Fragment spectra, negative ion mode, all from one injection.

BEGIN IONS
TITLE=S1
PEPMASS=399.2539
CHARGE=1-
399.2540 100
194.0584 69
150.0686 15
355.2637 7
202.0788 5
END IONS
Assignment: Ion formula C25H35O4-; adduct and structure open.
Assigned peaks: 399.2540 = C25H35O4- (precursor); 355.2637 = C24H35O2- loss of CO2; 194.0584 = C10H10O4-•; 150.0686 = C9H10O2-•

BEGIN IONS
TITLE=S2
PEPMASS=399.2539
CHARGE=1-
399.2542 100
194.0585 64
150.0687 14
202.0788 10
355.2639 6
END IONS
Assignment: Ion C25H35O4-, likely [M-H]- of C25H36O4; structure open.
Candidates for C25H36O4 [M-H]-, with the chance of each: CC(C)=CCCC(C)=CCCC(C)=CCC1(C)C(=O)C(C)=C(O)C(C(=O)O)=C1C (10%); COc1cc(CCC(=O)O)ccc1OCC=C(C)CCC=C(C)CCC=C(C)C (5%); other (85%)
Assigned peaks: 399.2542 = C25H35O4- (precursor); 355.2639 = C24H35O2- loss of CO2; 194.0585 = C10H10O4-•; 150.0687 = C9H10O2-•

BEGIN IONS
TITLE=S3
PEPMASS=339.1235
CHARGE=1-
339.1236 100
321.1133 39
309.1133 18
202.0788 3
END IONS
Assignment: Ion C20H19O5-, likely [M-H]- of C20H20O5; structure open.
Assigned peaks: 339.1236 = C20H19O5- (precursor); 321.1133 = C20H17O4- loss of H2O; 309.1133 = C19H17O4- loss of CH2O

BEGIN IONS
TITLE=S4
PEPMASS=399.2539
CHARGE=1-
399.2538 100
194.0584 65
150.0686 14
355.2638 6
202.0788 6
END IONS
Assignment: Ion formula C25H35O4-; adduct and structure open.
Assigned peaks: 399.2538 = C25H35O4- (precursor); 355.2638 = C24H35O2- loss of CO2; 194.0584 = C10H10O4-•; 150.0686 = C9H10O2-•

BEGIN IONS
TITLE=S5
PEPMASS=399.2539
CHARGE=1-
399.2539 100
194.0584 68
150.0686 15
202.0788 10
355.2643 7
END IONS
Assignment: Ion C25H35O4-, likely [M-H]- of C25H36O4; structure open. Class: Prenol lipids.
Candidates for C25H36O4 [M-H]-, with the chance of each: CC(C)=CCCC(C)=CCCC(C)=CCC1(C)C(=O)C(C)=C(O)C(C(=O)O)=C1C (10%); COc1cc(CCC(=O)O)ccc1OCC=C(C)CCC=C(C)CCC=C(C)C (5%); other (85%)
Assigned peaks: 399.2539 = C25H35O4- (precursor); 355.2643 = C24H35O2- loss of CO2; 194.0584 = C10H10O4-•; 150.0686 = C9H10O2-•

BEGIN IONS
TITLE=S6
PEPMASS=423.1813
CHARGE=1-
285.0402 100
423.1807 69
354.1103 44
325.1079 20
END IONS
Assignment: Ion C25H27O6-, likely [M-H]- of C25H28O6; structure open.
Assigned peaks: 423.1807 = C25H27O6- (precursor); 354.1103 = C20H18O6-•; 325.1079 = C19H17O5- loss of C6H10O; 285.0402 = C15H9O6-

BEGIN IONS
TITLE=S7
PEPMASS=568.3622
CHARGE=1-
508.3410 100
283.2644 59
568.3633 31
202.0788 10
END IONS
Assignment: Ion formula C27H55NO9P-; adduct and structure open. Class: Glycerophospholipids.
Assigned peaks: 568.3633 = C27H55NO9P- (precursor); 508.3410 = C25H51NO7P- loss of C2H4O2; 283.2644 = C18H35O2-

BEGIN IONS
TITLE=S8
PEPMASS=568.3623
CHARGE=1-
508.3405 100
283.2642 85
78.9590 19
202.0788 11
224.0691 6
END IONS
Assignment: Fragments are those of a lysophosphatidylcholine. Mass fits LPC 18:0, C26H54NO7P, as [M+HCOO]-.
Assigned peaks: 508.3405 = C25H51NO7P- loss of C2H4O2; 283.2642 = C18H35O2-; 224.0691 = C7H15NO5P-; 78.9590 = O3P-

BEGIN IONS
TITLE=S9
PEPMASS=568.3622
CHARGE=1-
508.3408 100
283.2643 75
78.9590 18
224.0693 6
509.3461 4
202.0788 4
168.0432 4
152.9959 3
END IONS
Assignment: Fragments are those of a lysophosphatidylcholine. Mass fits LPC 18:0, C26H54NO7P, as [M+HCOO]-.
Assigned peaks: 508.3408 = C25H51NO7P- loss of C2H4O2; 283.2643 = C18H35O2-; 224.0693 = C7H15NO5P-; 78.9590 = O3P-

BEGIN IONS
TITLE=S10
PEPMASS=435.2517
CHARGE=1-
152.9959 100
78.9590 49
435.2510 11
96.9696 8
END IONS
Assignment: Ion C21H40O7P-, likely [M-H]- of C21H41O7P; structure open. Class: Glycerophospholipids.
Assigned peaks: 435.2510 = C21H40O7P- (precursor); 152.9959 = C3H6O5P-; 96.9696 = H2O4P-; 78.9590 = O3P-

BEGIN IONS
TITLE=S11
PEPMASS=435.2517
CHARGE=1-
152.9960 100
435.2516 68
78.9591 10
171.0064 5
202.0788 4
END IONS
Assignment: Ion C21H40O7P-, likely [M-H]- of C21H41O7P; structure open. Class: Glycerophospholipids.
Assigned peaks: 435.2516 = C21H40O7P- (precursor); 171.0064 = C3H8O6P-; 152.9960 = C3H6O5P-; 78.9591 = O3P-

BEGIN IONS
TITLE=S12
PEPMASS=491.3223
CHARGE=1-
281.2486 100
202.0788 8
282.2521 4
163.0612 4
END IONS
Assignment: Ion formula C25H47O9-; adduct and structure open. Class: Fatty Acyls.
Assigned peaks: 281.2486 = C18H33O2-; 163.0612 = C6H11O5-

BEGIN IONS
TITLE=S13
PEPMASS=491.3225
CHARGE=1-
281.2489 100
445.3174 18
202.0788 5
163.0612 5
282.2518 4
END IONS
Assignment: Ion formula C25H47O9-; adduct and structure open. Class: Fatty Acyls.
Assigned peaks: 445.3174 = C24H45O7- loss of CH2O2; 281.2489 = C18H33O2-; 163.0612 = C6H11O5-

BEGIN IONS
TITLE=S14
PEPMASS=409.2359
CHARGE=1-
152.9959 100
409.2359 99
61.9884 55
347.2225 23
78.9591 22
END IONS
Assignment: Ion formula C19H38O7P-; adduct and structure open. Class: Glycerophospholipids.
Assigned peaks: 409.2359 = C19H38O7P- (precursor); 152.9959 = C3H6O5P-; 78.9591 = O3P-

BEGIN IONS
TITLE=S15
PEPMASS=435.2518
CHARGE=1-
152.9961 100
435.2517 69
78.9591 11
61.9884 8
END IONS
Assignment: [M-H]- of LPA 18:1, C21H41O7P.
Assigned peaks: 435.2517 = C21H40O7P- (precursor); 152.9961 = C3H6O5P-; 78.9591 = O3P-

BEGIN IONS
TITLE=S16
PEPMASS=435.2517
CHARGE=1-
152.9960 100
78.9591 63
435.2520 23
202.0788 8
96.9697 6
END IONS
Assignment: [M-H]- of LPA 18:1, C21H41O7P; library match, given at the level the spectrum supports. Belongs to lysophosphatidic acid. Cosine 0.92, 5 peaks.
Assigned peaks: 435.2520 = C21H40O7P- (precursor); 152.9960 = C3H6O5P-; 96.9697 = H2O4P-; 78.9591 = O3P-

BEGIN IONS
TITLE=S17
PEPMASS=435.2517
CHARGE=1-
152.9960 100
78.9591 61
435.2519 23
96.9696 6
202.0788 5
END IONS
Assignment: Ion C21H40O7P-, likely [M-H]- of C21H41O7P; structure open. Class: Glycerophospholipids.
Assigned peaks: 435.2519 = C21H40O7P- (precursor); 152.9960 = C3H6O5P-; 96.9696 = H2O4P-; 78.9591 = O3P-

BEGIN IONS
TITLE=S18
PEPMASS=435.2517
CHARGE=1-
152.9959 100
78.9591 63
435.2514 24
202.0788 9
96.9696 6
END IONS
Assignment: Ion C21H40O7P-, likely [M-H]- of C21H41O7P; structure open.
Assigned peaks: 435.2514 = C21H40O7P- (precursor); 152.9959 = C3H6O5P-; 96.9696 = H2O4P-; 78.9591 = O3P-
